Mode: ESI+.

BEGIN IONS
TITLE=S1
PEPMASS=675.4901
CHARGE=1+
91.9031 22
128.0316 93 C3H7NNaO3+
132.8759 23
246.8451 20
277.2238 20 C15H30N2NaO+
279.7757 20
348.2489 48
350.0845 21
378.1920 23
435.2822 113 C22H40N2NaO5+
552.1148 23
588.4599 164
657.4756 28
675.4907 999 C37H68N2NaO7+ precursor
END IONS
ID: Likely formula C37H68N2O7 ([M+Na]+, ion C37H68N2NaO7+). Likely class: Carboxylic acids and derivatives. (p = 0.95). Retention 10.4 min.
Possible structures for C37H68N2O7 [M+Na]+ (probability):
  CC(C)CCCCCCCC=CCCC(=O)OC(CCCCCCCCCCCC(C)C)CC(=O)NCC(=O)NC(CO)C(=O)O (0.48)
  CCCCCC=CCCCCCCCC(=O)OC(CCCCCCCC)CCCCCCCC(=O)NCC(=O)NC(CO)C(=O)O (0.12)
  not listed (0.40)

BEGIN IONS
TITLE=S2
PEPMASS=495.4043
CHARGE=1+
81.0700 84 C6H9+
83.0859 84 C6H11+
85.1011 150 C6H13+
95.0855 74 C7H11+
97.1013 77 C7H13+
99.0443 42 C5H7O2+
109.0648 79 C7H9O+
109.1012 67 C8H13+
111.1169 60 C8H15+
123.0806 57 C8H11O+
125.0595 94 C7H9O2+
127.0754 391 C7H11O2+
139.0753 835 C8H11O2+
151.0759 52 C9H11O2+
167.0703 51 C9H11O3+
177.0912 128 C11H13O2+
319.2990 141 C22H39O+
347.3301 205 C24H43O+
373.3095 56
403.3572 40 C27H47O2+
417.3726 188 C28H49O2+
445.3682 309 C29H49O3+
477.3936 999 C30H53O4+
END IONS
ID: Composition C30H55O5+; not identified further. (p = 0.99). Retention 8.9 min.

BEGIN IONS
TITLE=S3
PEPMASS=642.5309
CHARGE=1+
81.0700 127 C6H9+
84.0445 999 C4H6NO+
85.0281 54 C4H5O2+
85.1013 42 C6H13+
86.0603 64 C4H8NO+
95.0855 228 C7H11+
97.1011 151 C7H13+
98.0599 166 C5H8NO+
102.0550 811 C4H8NO2+
109.1009 157 C8H13+
114.0550 299 C5H8NO2+
116.0707 82 C5H10NO2+
119.0857 47 C9H11+
123.1170 81 C9H15+
132.0653 129 C5H10NO3+
234.2207 82 C16H28N+
276.2316 70 C18H30NO+
294.2419 506 C18H32NO2+
295.2259 70 C18H31O3+
312.2536 556 C18H34NO3+
312.2878 79
330.2638 175 C18H36NO4+
606.5106 264 C37H68NO5+
624.5187 309 C37H70NO6+
END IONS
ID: Composition C37H72NO7+; not identified further. (p = 0.98). Retention 9.8 min.

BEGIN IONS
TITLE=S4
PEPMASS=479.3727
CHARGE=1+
85.1013 376 C6H13+
89.0597 389
125.0596 125 C7H9O2+
151.0754 308 C9H11O2+
153.0545 999 C8H9O3+
159.1166 41 C12H15+
163.0754 126 C10H11O2+
163.1113 49 C11H15O+
165.0911 375 C10H13O2+
177.0911 139 C11H13O2+
179.1066 160 C11H15O2+
181.0855 65 C10H13O3+
187.1105 63
191.1065 117 C12H15O2+
195.1012 93 C11H15O3+
201.1269 59 C14H17O+
205.1229 67 C13H17O2+
209.1183 55
219.1388 93 C14H19O2+
223.1347 43
237.1484 86 C14H21O3+
251.1638 82 C15H23O3+
261.1840 47 C17H25O2+
265.1809 87
279.1953 110 C17H27O3+
293.2097 75 C18H29O3+
307.2261 84 C19H31O3+
335.2554 49
363.2956 48
419.3518 508 C27H47O3+
470.4025 44
END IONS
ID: Likely formula C29H50O5 ([M+H]+, ion C29H51O5+). (p = 0.97). Retention 9.3 min.

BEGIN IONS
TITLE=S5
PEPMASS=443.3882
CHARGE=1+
81.0702 103 C6H9+
83.0856 83 C6H11+
85.1012 56 C6H13+
93.0697 49 C7H9+
95.0853 169 C7H11+
97.0646 95 C6H9O+
97.1011 49 C7H13+
105.0697 70 C8H9+
107.0854 69 C8H11+
109.1011 226 C8H13+
111.0803 212 C7H11O+
111.1168 58 C8H15+
119.0855 345 C9H11+
121.1010 88 C9H13+
123.1168 133 C9H15+
133.1014 118 C10H13+
135.1171 107 C10H15+
137.0961 150 C9H13O+
145.1011 58 C11H13+
147.1169 162 C11H15+
149.1326 72 C11H17+
157.1014 47 C12H13+
159.1167 67 C12H15+
161.1322 58 C12H17+
171.1166 236 C13H15+
173.1323 74 C13H17+
175.1480 58 C13H19+
211.1477 62 C16H19+
225.1634 47 C17H21+
267.2106 84
301.2892 53 C22H37+
317.2835 117 C22H37O+
319.2994 56 C22H39O+
407.3675 357 C30H47+
425.3774 999 C30H49O+
443.3880 79 C30H51O2+ precursor
END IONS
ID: Likely formula C30H50O2 ([M+H]+, ion C30H51O2+). Likely class: Steroids and steroid derivatives. (p = 0.75). Retention 9.3 min.

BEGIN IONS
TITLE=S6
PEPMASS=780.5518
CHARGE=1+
82.8743 47
86.0967 68 C5H12N+
104.1068 62 C5H14NO+
118.0859 48 C5H12NO2+
166.9070 50
184.0732 483 C5H15NO4P+
193.8029 47
236.1491 95 C10H22NO5+
248.1782 49
252.1437 152
264.1713 54 C12H27NO3P+
286.2452 52
498.3737 71
498.7251 59
516.3915 125
531.5021 56 C35H65NO2+•
590.5096 203
604.5222 150
780.5464 999 C44H79NO8P+ precursor
END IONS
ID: Lipid: PC 36:5 (C44H78NO8P, [M+H]+). Retention 9.8 min.

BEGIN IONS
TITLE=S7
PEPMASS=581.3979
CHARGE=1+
79.0540 45
81.0703 73 C6H9+
91.0541 42
93.0699 88 C7H9+
95.0854 76 C7H11+
97.0650 49 C6H9O+
105.0699 111 C8H9+
107.0851 55 C8H11+
109.1011 79 C8H13+
119.0856 162 C9H11+
121.0651 49 C8H9O+
121.1012 84 C9H13+
129.0688 47
133.0647 999 C9H9O+
133.1008 76 C10H13+
135.1169 67
137.0965 64 C9H13O+
139.1120 48 C9H15O+
143.0852 49 C11H11+
145.1008 220 C11H13+
147.0801 46 C10H11O+
147.1166 130 C11H15+
157.1013 141 C12H13+
159.1172 137 C12H15+
169.1015 78 C13H13+
171.1167 89 C13H15+
173.1325 225 C13H17+
183.1164 72 C14H15+
185.1321 106 C14H17+
195.1163 50 C15H15+
201.1272 118 C14H17O+
203.1430 359 C14H19O+
209.1330 94 C16H17+
213.1274 61 C15H17O+
215.1432 89 C15H19O+
225.1269 55 C16H17O+
END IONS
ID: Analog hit: Canthaxanthin (Euglenanone) | CC(C=CC=C(C)C=CC1=C(C)C(=O)CCC1(C)C)=CC=CC=C(C)C=CC=C(C)C=CC1=C(C)C(=O)CCC1(C)C | [M+H]+ | delta +15.9949 | +O. So [M+H]+ of C40H52O3. Most simply an extra oxygen (hydroxylated or oxidized form), position undetermined. The scaffold is a hypothesis. Retention 8.4 min.

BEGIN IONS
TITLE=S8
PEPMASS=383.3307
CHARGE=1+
81.0700 99 C6H9+
83.0491 16
93.0697 27
95.0855 100 C7H11+
97.0646 22 C6H9O+
97.1012 33
105.0700 28
109.1011 35 C8H13+
119.0465 18
121.1015 31 C9H13+
123.1164 25 C9H15+
135.1169 57 C10H15+
161.0963 76 C11H13O+
163.1106 31
163.1480 72 C12H19+
171.1168 22
175.1116 35 C12H15O+
177.1639 33 C13H21+
191.0567 21
191.1788 34 C14H23+
247.2419 129 C18H31+
325.2916 20
383.3305 999 C27H43O+ precursor
END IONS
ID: Level 3: C27H42O | [M+H]+ | Cholest-4,6-Dien-3-One or isomer | CC(C)CCCC(C)C1CCC2C3C=CC4=CC(=O)CCC4(C)C3CCC12C Alternative with the same formula: CC(C)CCCC(C)C1CCC2C3=CC=C4CC(=O)CCC4(C)C3CCC21C. (Lipids and lipid-like molecules / Steroids and steroid derivatives). Retention 10.4 min.

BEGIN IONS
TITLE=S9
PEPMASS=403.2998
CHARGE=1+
79.0545 71 C6H7+
81.0701 121 C6H9+
91.0543 94 C7H7+
93.0698 198 C7H9+
95.0855 358 C7H11+
105.0697 202 C8H9+
107.0855 214 C8H11+
109.0648 999 C7H9O+
109.1012 137 C8H13+
111.0798 74 C7H11O+
119.0856 319 C9H11+
121.1011 334 C9H13+
123.1169 190 C9H15+
131.0856 122 C10H11+
133.1009 244 C10H13+
135.0805 100 C9H11O+
135.1161 52 C10H15+
143.0854 125 C11H11+
145.1013 276 C11H13+
147.1168 180 C11H15+
155.0851 47 C12H11+
156.0938 52
157.1008 235 C12H13+
159.1169 136 C12H15+
161.1323 70 C12H17+
169.1017 104 C13H13+
171.1171 127 C13H15+
173.1319 78 C13H17+
175.1478 54 C13H19+
183.1169 142 C14H15+
185.1328 82 C14H17+
195.1164 76 C15H15+
197.1324 90 C15H17+
209.1329 96 C16H17+
211.1489 69 C16H19+
279.2104 50 C21H27+
END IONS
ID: Formula only (level 4): ion C29H39O+; adduct uncertain. Retention 9.3 min.

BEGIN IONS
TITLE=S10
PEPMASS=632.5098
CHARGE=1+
81.0698 161 C6H9+
83.0854 137 C6H11+
84.0444 124 C4H6NO+
93.0700 77 C7H9+
95.0127 80 C5H3O2+
95.0855 176 C7H11+
97.1012 118 C7H13+
100.0393 411 C4H6NO2+
109.1010 149 C8H13+
111.1168 82 C8H15+
112.0391 80 C5H6NO2+
118.0497 149 C4H8NO3+
121.1013 60 C9H13+
123.0438 94 C7H7O2+
123.1167 137 C9H15+
126.0551 86 C6H8NO2+
130.0497 72 C5H8NO3+
135.1167 66 C10H15+
137.1329 57 C10H17+
236.2372 90 C16H30N+
247.2065 68 C17H27O+
265.2173 72
272.2588 125 C16H34NO2+
278.2488 128 C18H32NO+
288.2320 61 C19H30NO+
289.2158 101 C19H29O2+
306.2433 236 C19H32NO2+
307.2274 132 C19H31O3+
324.2531 340 C19H34NO3+
325.2372 999 C19H33O4+
342.2649 293 C19H36NO4+
360.2732 161 C19H38NO5+
578.4779 106 C35H64NO5+
596.4886 195 C35H66NO6+
614.5003 246 C35H68NO7+
632.5115 122 C35H70NO8+ precursor
END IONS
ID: Likely formula C35H69NO8 ([M+H]+, ion C35H70NO8+). (p = 0.92). Retention 9.1 min.

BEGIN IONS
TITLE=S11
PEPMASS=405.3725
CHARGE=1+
85.1012 35 C6H13+
93.0698 146 C7H9+
95.0856 102 C7H11+
111.0803 100 C7H11O+
118.9823 17
139.0752 191 C8H11O2+
153.0911 99 C9H13O2+
167.1066 87 C10H15O2+
167.1188 19
181.1218 80 C11H17O2+
195.1379 59 C12H19O2+
209.1528 45 C13H21O2+
223.1691 46 C14H23O2+
251.2000 21 C16H27O2+
265.2180 24
279.2321 39 C18H31O2+
405.3723 999 C27H49O2+ precursor
END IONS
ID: Formula only (level 4): ion C27H49O2+; adduct uncertain. Retention 10.6 min.

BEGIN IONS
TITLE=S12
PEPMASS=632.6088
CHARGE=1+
81.0699 15 C6H9+
95.0855 13 C7H11+
121.1009 16 C9H13+
126.1278 72 C8H16N+
135.1165 11 C10H15+
308.2944 260 C20H38NO+
325.3223 21 C20H41N2O+
379.3678 113 C24H47N2O+
402.1401 10
632.6082 999 C40H78N3O2+ precursor
END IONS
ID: Composition C40H78N3O2+; not identified further. (p = 0.95). Retention 8.5 min.

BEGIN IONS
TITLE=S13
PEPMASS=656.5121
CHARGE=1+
81.0700 91 C6H9+
83.0857 64 C6H11+
85.1015 56 C6H13+
95.0856 83 C7H11+
109.1012 91 C8H13+
111.0442 118 C6H7O2+
123.1166 59 C9H15+
135.1169 42 C10H15+
137.0596 690 C8H9O2+
147.1165 89 C11H15+
161.0966 57 C11H13O+
175.1115 50 C12H15O+
178.9989 64
203.1804 108
231.1741 149 C16H23O+
249.1847 188 C16H25O2+
277.1796 798 C17H25O3+
295.1902 128 C17H27O4+
313.2735 999 C19H37O3+
351.2172 109 C20H31O5+
589.4464 752 C36H61O6+
621.4705 97 C37H65O7+
END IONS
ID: Likely formula C37H66O8 ([M+NH4]+, ion C37H70NO8+). (p = 0.98). Retention 10.1 min.

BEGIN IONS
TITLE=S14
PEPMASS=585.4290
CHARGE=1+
81.0700 54 C6H9+
95.0854 62 C7H11+
105.0695 69 C8H9+
107.0854 84 C8H11+
109.1011 999 C8H13+
119.0854 93 C9H11+
121.1013 61 C9H13+
127.1114 139 C8H15O+
135.0802 83 C9H11O+
145.1010 78 C11H13+
147.1164 57 C11H15+
149.0961 68 C10H13O+
157.1005 60 C12H13+
159.1166 44 C12H15+
165.1274 52 C11H17O+
171.1168 57 C13H15+
191.1430 42 C13H19O+
205.1587 426 C14H21O+
211.1474 42 C16H19+
221.1545 133
223.1479 44 C17H19+
270.1978 43
585.4291 65 C40H57O3+ precursor
END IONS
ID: Composition C40H57O3+; not identified further. Likely class: Prenol lipids. (p = 0.99). Retention 9.8 min.

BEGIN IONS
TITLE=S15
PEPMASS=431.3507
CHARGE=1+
81.0700 68 C6H9+
85.1011 78 C6H13+
95.0854 70 C7H11+
151.0752 229 C9H11O2+
165.0547 67 C9H9O3+
165.0909 124 C10H13O2+
167.0700 999 C9H11O3+
177.0907 59 C11H13O2+
179.0701 44 C10H11O3+
179.1064 42 C11H15O2+
181.0860 59 C10H13O3+
189.0905 111 C12H13O2+
193.0861 109 C11H13O3+
203.1064 69 C13H15O2+
207.1017 158 C12H15O3+
217.1220 44 C14H17O2+
221.1172 73 C13H17O3+
413.3417 47 C28H45O2+
431.3511 363 C28H47O3+ precursor
END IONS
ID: Composition C28H47O3+; not identified further. Likely class: Prenol lipids. (p = 0.99). Retention 10.5 min.

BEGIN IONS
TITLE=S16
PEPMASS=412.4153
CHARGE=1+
81.0700 275 C6H9+
83.0856 361 C6H11+
85.1014 113 C6H13+
91.0411 51
93.0701 83 C7H9+
94.0763 65
95.0855 263 C7H11+
97.0652 71 C6H9O+
97.1012 440 C7H13+
97.1349 54
100.0758 144 C5H10NO+
107.0858 89 C8H11+
109.1010 301 C8H13+
111.0805 87 C7H11O+
111.1167 230 C8H15+
114.0914 132 C6H12NO+
121.1012 197 C9H13+
123.1170 93 C9H15+
125.0960 92 C8H13O+
135.1167 226 C10H15+
137.1322 65 C10H17+
143.9453 62
143.9650 58
149.1324 137 C11H17+
163.1477 125 C12H19+
177.1638 96 C13H21+
265.2502 60
359.3667 402 C26H47+
377.3778 522 C26H49O+
394.4047 999 C26H52NO+
END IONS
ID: Likely formula C26H53NO2 ([M+H]+, ion C26H54NO2+). Likely class: Fatty Acyls. (p = 0.92). Retention 8.8 min.

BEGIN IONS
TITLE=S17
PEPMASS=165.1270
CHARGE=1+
83.0605 120
95.0491 680 C6H7O+
105.0699 28 C8H9+
107.0603 153
107.0854 88 C8H11+
109.0647 194 C7H9O+
124.0870 112
147.1167 114 C11H15+
148.0866 241
165.1273 999 C11H17O+ precursor
END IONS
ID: Composition C11H17O+; not identified further. (p = 1.00). Retention 10.4 min.

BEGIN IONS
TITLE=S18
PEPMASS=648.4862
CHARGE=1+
81.0701 135 C6H9+
83.0857 88 C6H11+
93.0700 52 C7H9+
95.0855 129 C7H11+
97.1013 59 C7H13+
107.0858 47 C8H11+
109.1010 74 C8H13+
121.1010 56 C9H13+
123.1171 41 C9H15+
124.0063 336 C2H6NO3S+
133.1011 64 C10H13+
150.0220 245 C4H8NO3S+
152.0374 65 C4H10NO3S+
154.0170 110 C3H8NO4S+
161.1328 46 C12H17+
258.2421 113 C15H32NO2+
273.2583 52 C20H33+
290.2842 444 C20H36N+
292.3009 69 C20H38N+
372.2569 522 C20H38NO3S+
390.2671 999 C20H40NO4S+
394.2265 47 C18H36NO6S+
530.4954 50 C32H68NO2S+
612.4631 231 C35H66NO5S+
630.4765 312 C35H68NO6S+
END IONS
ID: Likely formula C35H69NO7S ([M+H]+, ion C35H70NO7S+). (p = 0.81). Retention 9.3 min.

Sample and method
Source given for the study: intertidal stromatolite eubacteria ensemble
MS platform: Q Exactive
Preparation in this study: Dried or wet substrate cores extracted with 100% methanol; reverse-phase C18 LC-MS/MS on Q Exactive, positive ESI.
Run details: extract: methanol (100%); core depth: top; material: stromatolite substrate core; method: C18 reverse phase, positive ESI, Q Exactive; time: day 2; setting: Lower of pool
Project: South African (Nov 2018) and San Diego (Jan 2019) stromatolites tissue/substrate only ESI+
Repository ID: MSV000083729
